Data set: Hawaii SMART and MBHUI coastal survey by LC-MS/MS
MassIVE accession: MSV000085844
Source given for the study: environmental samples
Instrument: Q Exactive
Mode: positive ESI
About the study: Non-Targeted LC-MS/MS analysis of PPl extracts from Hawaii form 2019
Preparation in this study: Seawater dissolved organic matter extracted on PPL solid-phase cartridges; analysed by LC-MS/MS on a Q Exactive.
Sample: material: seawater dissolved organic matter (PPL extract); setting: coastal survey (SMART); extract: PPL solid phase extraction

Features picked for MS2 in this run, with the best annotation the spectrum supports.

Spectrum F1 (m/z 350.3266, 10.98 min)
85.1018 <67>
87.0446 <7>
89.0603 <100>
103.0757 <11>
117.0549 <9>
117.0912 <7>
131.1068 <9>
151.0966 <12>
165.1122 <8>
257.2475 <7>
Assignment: Ion C19H44NO4+, likely [M+NH4]+ of C19H40O4; structure open.
Candidates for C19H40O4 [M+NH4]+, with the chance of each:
  2-[2-(2-tridecoxyethoxy)ethoxy]ethanol, CCCCCCCCCCCCCOCCOCCOCCO (46%)
  2-[2-[2-(11-methyldodecoxy)ethoxy]ethoxy]ethanol, CC(C)CCCCCCCCCCOCCOCCOCCO (5%)
  CCCCCCCCCCCCOCCCOCCOCCO (in silico) (3%)
  none of these (46%)
Peak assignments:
  85.1018: C6H13+
  87.0446: C4H7O2+
  103.0757: C5H11O2+
  117.0549: C5H9O3+
  117.0912: C6H13O2+
  131.1068: C7H15O2+
  151.0966: C6H15O4+
  165.1122: C7H17O4+
  257.2475: C16H33O2+ (loss of C3H11NO2)

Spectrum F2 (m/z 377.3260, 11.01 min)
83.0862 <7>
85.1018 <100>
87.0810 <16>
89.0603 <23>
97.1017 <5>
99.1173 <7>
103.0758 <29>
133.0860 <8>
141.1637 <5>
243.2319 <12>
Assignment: Ion C21H45O5+, likely [M+H]+ of C21H44O5; structure open. Class: Organooxygen compounds.
Peak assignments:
  83.0862: C6H11+
  85.1018: C6H13+
  87.0810: C5H11O+
  97.1017: C7H13+
  99.1173: C7H15+
  103.0758: C5H11O2+
  141.1637: C10H21+
  243.2319: C15H31O2+

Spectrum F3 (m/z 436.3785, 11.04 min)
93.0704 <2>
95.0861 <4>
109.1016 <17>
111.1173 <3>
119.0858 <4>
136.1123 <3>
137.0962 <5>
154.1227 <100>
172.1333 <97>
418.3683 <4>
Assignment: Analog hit: FA 18:1 amide of gamma-aminobutyric acid | [M+H]+ | delta +68.0626 | +C5H8. Ion C27H50NO3+, neutral C27H49NO3. Treat the relationship as a lead only.
Peak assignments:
  93.0704: C7H9+
  95.0861: C7H11+
  109.1016: C8H13+
  111.1173: C8H15+
  154.1227: C9H16NO+
  172.1333: C9H18NO2+

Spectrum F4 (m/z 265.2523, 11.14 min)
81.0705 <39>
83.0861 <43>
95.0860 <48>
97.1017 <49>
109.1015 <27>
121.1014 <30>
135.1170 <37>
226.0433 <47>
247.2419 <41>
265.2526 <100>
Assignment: Composition C18H33O+; not identified further.
Peak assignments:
  81.0705: C6H9+
  83.0861: C6H11+
  95.0860: C7H11+
  97.1017: C7H13+
  109.1015: C8H13+
  121.1014: C9H13+
  135.1170: C10H15+
  247.2419: C18H31+ (loss of H2O)
  265.2526: C18H33O+ (precursor)

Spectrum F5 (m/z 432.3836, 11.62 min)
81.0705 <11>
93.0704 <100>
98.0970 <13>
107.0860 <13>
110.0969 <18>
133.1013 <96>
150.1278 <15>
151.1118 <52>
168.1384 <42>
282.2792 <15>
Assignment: Ion C28H50NO2+, likely [M+H]+ of C28H49NO2; structure open.
Peak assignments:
  81.0705: C6H9+
  93.0704: C7H9+
  98.0970: C6H12N+
  107.0860: C8H11+
  110.0969: C7H12N+
  133.1013: C10H13+
  150.1278: C10H16N+
  151.1118: C10H15O+
  168.1384: C10H18NO+
  282.2792: C18H36NO+

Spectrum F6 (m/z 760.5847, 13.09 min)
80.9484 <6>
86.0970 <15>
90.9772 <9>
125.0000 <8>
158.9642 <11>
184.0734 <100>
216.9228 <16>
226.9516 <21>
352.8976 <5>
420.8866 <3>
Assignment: Fragments are those of a phosphatidylcholine. Mass fits PC 34:1, C42H82NO8P, as [M+H]+.
Peak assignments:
  86.0970: C5H12N+
  125.0000: C2H6O4P+
  184.0734: C5H15NO4P+

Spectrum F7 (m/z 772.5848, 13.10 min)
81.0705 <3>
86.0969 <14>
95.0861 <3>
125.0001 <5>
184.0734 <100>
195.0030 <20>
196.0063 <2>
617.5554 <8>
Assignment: Composition C43H83NO8P+; not identified further.
Peak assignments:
  86.0969: C5H12N+
  125.0001: C2H6O4P+
  184.0734: C5H15NO4P+
